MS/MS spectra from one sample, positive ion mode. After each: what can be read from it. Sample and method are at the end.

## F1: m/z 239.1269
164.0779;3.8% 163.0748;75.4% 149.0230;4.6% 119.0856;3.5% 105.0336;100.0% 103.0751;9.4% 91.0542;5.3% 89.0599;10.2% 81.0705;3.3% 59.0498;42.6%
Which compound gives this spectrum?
Likely formula C13H18O4 ([M+H]+, ion C13H19O4+). Confidence 0.99. tR 0.5 min.
Ranked candidates for C13H18O4 [M+H]+: 14% 2-[2-(2-methoxyethoxy)ethoxy]-1-phenylethanone, COCCOCCOCC(=O)c1ccccc1; 9% 1-(2-hydroxypropoxy)propan-2-yl benzoate, CC(O)COCC(C)OC(=O)c1ccccc1; 77% none of these
Peaks: 59.0498 = C3H7O+; 89.0599 = C4H9O2+; 91.0542 = C7H7+; 103.0751 = C5H11O2+; 105.0336 = C7H5O+; 163.0748 = C10H11O2+ (C3H8O2 lost)

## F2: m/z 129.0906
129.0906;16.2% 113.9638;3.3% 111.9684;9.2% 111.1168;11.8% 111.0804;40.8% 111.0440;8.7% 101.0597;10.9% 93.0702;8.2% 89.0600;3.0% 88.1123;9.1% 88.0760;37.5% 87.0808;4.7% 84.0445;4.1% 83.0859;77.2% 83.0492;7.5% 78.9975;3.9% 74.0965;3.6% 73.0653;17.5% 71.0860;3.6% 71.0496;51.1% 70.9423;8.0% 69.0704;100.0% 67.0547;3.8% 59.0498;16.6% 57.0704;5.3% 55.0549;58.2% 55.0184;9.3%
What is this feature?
Likely formula C7H12O2 ([M+H]+, ion C7H13O2+). Confidence 0.92. tR 0.5 min.
Peaks: 55.0184 = C3H3O+ (C4H10O lost); 55.0549 = C4H7+ (C3H6O2 lost); 57.0704 = C4H9+ (C3H4O2 lost); 59.0498 = C3H7O+ (C4H6O lost); 69.0704 = C5H9+ (C2H4O2 lost); 71.0496 = C4H7O+ (C3H6O lost); 73.0653 = C4H9O+ (C3H4O lost); 83.0492 = C5H7O+ (C2H6O lost); 83.0859 = C6H11+ (CH2O2 lost); 87.0808 = C5H11O+ (C2H2O lost); 93.0702 = C7H9+ (2 H2O lost); 101.0597 = C5H9O2+ (C2H4 lost); 111.0804 = C7H11O+ (H2O lost); 129.0906 = precursor

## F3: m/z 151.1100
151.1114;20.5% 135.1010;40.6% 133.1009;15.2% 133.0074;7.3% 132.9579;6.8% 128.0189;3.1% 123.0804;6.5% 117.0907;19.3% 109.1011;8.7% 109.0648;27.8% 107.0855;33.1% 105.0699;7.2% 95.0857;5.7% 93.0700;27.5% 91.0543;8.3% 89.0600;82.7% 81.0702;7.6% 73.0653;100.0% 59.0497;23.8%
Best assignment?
Composition C10H15O+; not identified further. Confidence 0.92. tR 0.7 min.
Peaks: 59.0497 = C3H7O+ (C7H8 lost); 73.0653 = C4H9O+ (C6H6 lost); 81.0702 = C6H9+ (C4H6O lost); 91.0543 = C7H7+ (C3H8O lost); 93.0700 = C7H9+ (C3H6O lost); 95.0857 = C7H11+ (C3H4O lost); 105.0699 = C8H9+ (C2H6O lost); 107.0855 = C8H11+ (C2H4O lost); 109.0648 = C7H9O+ (C3H6 lost); 109.1011 = C8H13+ (C2H2O lost); 123.0804 = C8H11O+ (C2H4 lost); 133.1009 = C10H13+ (H2O lost); 151.1114 = precursor

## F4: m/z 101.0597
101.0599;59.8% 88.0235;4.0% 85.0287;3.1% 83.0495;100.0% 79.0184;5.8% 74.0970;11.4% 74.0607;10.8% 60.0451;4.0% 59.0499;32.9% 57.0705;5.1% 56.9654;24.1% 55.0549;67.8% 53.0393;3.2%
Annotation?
Likely formula C5H8O2 ([M+H]+, ion C5H9O2+). Confidence 0.99. tR 0.9 min.
Ranked candidates for C5H8O2 [M+H]+: 35% Acetylacetone, CC(=O)CC(C)=O; 10% 4-Oxopentanal, CC(=O)CCC=O; 9% Glutaraldehyde, O=CCCCC=O; 46% none of these
Peaks: 55.0549 = C4H7+ (CH2O2 lost); 57.0705 = C4H9+ (CO2 lost); 59.0499 = C3H7O+ (C2H2O lost); 83.0495 = C5H7O+ (H2O lost); 101.0599 = precursor

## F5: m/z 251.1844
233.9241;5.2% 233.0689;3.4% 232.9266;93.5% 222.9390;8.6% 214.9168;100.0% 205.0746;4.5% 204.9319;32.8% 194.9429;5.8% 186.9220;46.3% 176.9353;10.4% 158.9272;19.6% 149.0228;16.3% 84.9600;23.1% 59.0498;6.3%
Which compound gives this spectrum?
No annotation. tR 1.0 min.

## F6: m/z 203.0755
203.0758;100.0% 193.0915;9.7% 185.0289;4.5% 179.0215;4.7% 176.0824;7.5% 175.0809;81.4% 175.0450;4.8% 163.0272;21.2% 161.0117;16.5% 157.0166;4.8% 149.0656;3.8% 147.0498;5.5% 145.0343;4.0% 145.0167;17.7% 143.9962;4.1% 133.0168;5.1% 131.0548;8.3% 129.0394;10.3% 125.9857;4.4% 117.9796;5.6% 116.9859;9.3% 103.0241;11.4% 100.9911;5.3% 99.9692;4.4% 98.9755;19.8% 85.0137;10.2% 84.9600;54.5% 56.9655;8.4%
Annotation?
Unassigned. tR 1.1 min.

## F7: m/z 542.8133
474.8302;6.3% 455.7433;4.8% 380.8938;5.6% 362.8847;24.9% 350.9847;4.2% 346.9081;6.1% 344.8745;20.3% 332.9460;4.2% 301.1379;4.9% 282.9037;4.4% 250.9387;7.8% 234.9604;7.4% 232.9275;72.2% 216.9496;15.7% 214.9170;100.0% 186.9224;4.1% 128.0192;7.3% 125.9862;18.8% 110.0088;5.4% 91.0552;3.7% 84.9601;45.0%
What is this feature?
Unassigned. tR 1.2 min.

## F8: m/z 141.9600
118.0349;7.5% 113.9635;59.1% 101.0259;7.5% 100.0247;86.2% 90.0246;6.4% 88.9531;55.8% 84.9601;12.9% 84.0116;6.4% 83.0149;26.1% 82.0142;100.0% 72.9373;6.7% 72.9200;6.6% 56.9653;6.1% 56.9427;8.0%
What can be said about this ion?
Unknown. tR 1.2 min.

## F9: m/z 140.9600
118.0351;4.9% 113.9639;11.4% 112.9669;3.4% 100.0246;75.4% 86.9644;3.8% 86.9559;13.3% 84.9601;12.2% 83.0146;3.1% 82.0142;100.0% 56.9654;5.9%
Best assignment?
No confident match or formula. tR 1.2 min.

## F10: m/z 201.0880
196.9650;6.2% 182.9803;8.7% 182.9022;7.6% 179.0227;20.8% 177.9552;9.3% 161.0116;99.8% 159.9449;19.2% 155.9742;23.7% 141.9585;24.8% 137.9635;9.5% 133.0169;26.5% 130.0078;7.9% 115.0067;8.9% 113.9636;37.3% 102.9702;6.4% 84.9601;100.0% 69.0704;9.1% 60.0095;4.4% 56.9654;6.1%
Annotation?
No confident match or formula. tR 1.2 min.

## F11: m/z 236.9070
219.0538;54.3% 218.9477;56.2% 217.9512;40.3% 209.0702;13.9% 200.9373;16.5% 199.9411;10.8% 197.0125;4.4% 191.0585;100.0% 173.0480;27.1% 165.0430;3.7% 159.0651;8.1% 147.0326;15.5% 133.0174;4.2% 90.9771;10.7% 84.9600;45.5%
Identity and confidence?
No annotation. tR 1.3 min.

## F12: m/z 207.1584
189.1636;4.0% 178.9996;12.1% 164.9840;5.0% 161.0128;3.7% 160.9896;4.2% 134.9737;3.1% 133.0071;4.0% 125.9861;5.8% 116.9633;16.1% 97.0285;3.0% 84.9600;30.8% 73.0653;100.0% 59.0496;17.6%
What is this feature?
Likely formula C10H22O4 ([M+H]+, ion C10H23O4+). Likely class: Organooxygen compounds. Confidence 0.95. tR 1.7 min.
Ranked candidates for C10H22O4 [M+H]+: 18% COCC(C)OCC(C)OCC(C)O; 4% 2-[2-(2-methoxypropoxy)propoxy]propan-1-ol, COC(C)COC(C)COC(C)CO; 3% 1-[2-(2-methoxypropoxy)propoxy]propan-2-ol, COC(C)COC(C)COCC(C)O; 75% none of these
Peaks: 59.0496 = C3H7O+; 73.0653 = C4H9O+

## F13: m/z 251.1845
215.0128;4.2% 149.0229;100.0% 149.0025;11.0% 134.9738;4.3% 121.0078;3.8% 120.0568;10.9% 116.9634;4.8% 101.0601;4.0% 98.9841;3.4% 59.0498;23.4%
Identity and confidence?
Unassigned. tR 1.8 min.

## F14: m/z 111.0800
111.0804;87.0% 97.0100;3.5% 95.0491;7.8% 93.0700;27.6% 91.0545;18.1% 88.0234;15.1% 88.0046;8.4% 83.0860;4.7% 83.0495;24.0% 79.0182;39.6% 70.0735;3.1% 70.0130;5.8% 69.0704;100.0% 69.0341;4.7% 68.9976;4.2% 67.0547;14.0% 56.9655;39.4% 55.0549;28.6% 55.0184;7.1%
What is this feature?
Composition C7H11O+; not identified further. Confidence 0.99. tR 2.2 min.
Peaks: 55.0184 = C3H3O+ (C4H8 lost); 55.0549 = C4H7+ (C3H4O lost); 67.0547 = C5H7+ (C2H4O lost); 69.0341 = C4H5O+ (C3H6 lost); 69.0704 = C5H9+ (C2H2O lost); 83.0495 = C5H7O+ (C2H4 lost); 83.0860 = C6H11+ (CO lost); 93.0700 = C7H9+ (H2O lost); 95.0491 = C6H7O+ (CH4 lost); 111.0804 = precursor

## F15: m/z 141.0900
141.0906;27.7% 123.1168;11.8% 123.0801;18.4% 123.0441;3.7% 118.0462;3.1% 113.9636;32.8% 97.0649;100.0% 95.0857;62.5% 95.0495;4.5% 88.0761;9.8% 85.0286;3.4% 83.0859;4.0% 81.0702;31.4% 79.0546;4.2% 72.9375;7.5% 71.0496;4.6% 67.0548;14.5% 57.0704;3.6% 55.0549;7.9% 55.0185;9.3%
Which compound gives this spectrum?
Composition C8H13O2+; not identified further. Confidence 1.00. tR 2.9 min.
Peaks: 55.0185 = C3H3O+ (C5H10O lost); 55.0549 = C4H7+ (C4H6O2 lost); 67.0548 = C5H7+ (C3H6O2 lost); 71.0496 = C4H7O+ (C4H6O lost); 79.0546 = C6H7+ (C2H6O2 lost); 81.0702 = C6H9+ (C2H4O2 lost); 83.0859 = C6H11+ (C2H2O2 lost); 95.0495 = C6H7O+ (C2H6O lost); 95.0857 = C7H11+ (CH2O2 lost); 97.0649 = C6H9O+ (C2H4O lost); 123.0801 = C8H11O+ (H2O lost); 141.0906 = precursor

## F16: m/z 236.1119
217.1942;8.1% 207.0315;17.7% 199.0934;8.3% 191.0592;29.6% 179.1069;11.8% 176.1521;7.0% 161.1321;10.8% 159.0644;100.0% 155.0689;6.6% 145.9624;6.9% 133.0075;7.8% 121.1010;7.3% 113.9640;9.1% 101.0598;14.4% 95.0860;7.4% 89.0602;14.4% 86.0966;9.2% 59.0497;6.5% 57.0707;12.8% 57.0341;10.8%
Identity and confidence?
Composition C9H18NO6+; not identified further. Confidence 0.93. tR 3.2 min.
Ranked candidates for C9H14O6 [M+NH4]+: 39% triacetin, CC(=O)OCC(COC(C)=O)OC(C)=O; 61% none of these
Peaks: 57.0341 = C3H5O+; 57.0707 = C4H9+; 59.0497 = C3H7O+; 89.0602 = C4H9O2+; 95.0860 = C7H11+; 101.0598 = C5H9O2+; 159.0644 = C7H11O4+ (C2H7NO2 lost)

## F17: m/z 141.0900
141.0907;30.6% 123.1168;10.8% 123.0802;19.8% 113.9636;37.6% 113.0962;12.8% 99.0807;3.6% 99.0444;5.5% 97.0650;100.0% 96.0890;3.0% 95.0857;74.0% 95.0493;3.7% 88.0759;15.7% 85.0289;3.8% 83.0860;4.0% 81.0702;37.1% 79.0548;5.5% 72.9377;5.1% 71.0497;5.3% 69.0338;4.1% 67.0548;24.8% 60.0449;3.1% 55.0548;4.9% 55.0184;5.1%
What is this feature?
Composition C8H13O2+; not identified further. Confidence 1.00. tR 3.3 min.
Peaks: 55.0184 = C3H3O+ (C5H10O lost); 55.0548 = C4H7+ (C4H6O2 lost); 67.0548 = C5H7+ (C3H6O2 lost); 69.0338 = C4H5O+ (C4H8O lost); 71.0497 = C4H7O+ (C4H6O lost); 79.0548 = C6H7+ (C2H6O2 lost); 81.0702 = C6H9+ (C2H4O2 lost); 83.0860 = C6H11+ (C2H2O2 lost); 95.0857 = C7H11+ (CH2O2 lost); 97.0650 = C6H9O+ (C2H4O lost); 99.0444 = C5H7O2+ (C3H6 lost); 113.0962 = C7H13O+ (CO lost); 123.0802 = C8H11O+ (H2O lost); 141.0907 = precursor

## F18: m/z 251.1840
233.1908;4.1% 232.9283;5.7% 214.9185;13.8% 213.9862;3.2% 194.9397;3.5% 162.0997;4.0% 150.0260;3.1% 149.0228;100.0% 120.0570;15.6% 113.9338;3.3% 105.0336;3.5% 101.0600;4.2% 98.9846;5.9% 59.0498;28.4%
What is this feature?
No confident match or formula. tR 3.3 min.

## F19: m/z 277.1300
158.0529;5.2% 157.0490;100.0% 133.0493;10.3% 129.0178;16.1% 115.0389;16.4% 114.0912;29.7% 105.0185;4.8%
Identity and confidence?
No confident match or formula. tR 3.4 min.

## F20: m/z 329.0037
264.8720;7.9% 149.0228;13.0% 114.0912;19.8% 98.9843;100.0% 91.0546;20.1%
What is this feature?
No confident match or formula. tR 3.5 min.

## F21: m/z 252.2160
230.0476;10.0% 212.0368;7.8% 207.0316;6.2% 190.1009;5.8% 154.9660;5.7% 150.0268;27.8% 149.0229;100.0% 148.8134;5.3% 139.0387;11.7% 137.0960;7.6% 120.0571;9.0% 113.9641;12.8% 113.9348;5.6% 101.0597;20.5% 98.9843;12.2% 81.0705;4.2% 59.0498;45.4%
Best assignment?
Unknown. tR 6.5 min.

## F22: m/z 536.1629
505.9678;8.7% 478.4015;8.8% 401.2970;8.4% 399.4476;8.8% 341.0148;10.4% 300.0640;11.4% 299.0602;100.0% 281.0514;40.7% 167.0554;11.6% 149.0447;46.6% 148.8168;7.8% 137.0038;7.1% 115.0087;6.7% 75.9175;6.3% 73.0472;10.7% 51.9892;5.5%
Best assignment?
Not annotated. tR 6.9 min.

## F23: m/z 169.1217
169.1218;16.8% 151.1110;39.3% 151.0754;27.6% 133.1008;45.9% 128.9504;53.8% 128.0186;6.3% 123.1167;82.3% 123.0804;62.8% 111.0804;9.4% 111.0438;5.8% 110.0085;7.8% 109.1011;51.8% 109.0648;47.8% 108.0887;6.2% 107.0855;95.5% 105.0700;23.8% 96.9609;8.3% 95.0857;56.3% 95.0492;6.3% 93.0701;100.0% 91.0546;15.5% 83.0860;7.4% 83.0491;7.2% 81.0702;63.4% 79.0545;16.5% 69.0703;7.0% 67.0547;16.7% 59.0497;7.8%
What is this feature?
Likely formula C10H16O2 ([M+H]+, ion C10H17O2+). Confidence 0.94. tR 7.4 min.
Peaks: 59.0497 = C3H7O+; 67.0547 = C5H7+; 69.0703 = C5H9+; 79.0545 = C6H7+ (C4H10O2 lost); 81.0702 = C6H9+ (C4H8O2 lost); 83.0491 = C5H7O+ (C5H10O lost); 83.0860 = C6H11+ (C4H6O2 lost); 91.0546 = C7H7+ (C3H10O2 lost); 93.0701 = C7H9+ (C3H8O2 lost); 95.0492 = C6H7O+ (C4H10O lost); 95.0857 = C7H11+ (C3H6O2 lost); 105.0700 = C8H9+ (C2H8O2 lost); 107.0855 = C8H11+ (C2H6O2 lost); 109.0648 = C7H9O+ (C3H8O lost); 109.1011 = C8H13+ (C2H4O2 lost); 111.0438 = C6H7O2+ (C4H10 lost); 111.0804 = C7H11O+ (C3H6O lost); 123.0804 = C8H11O+ (C2H6O lost); 123.1167 = C9H15+ (CH2O2 lost); 133.1008 = C10H13+ (2 H2O lost); 151.1110 = C10H15O+ (H2O lost); 169.1218 = precursor

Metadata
The study covers: Bacteria, Fungi
Mass spectrometer: Q Exactive Plus
Material: building material coupon swab
Setting: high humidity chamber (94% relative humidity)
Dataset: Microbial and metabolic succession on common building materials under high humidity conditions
Keywords: metabolomics, built environment
Accession: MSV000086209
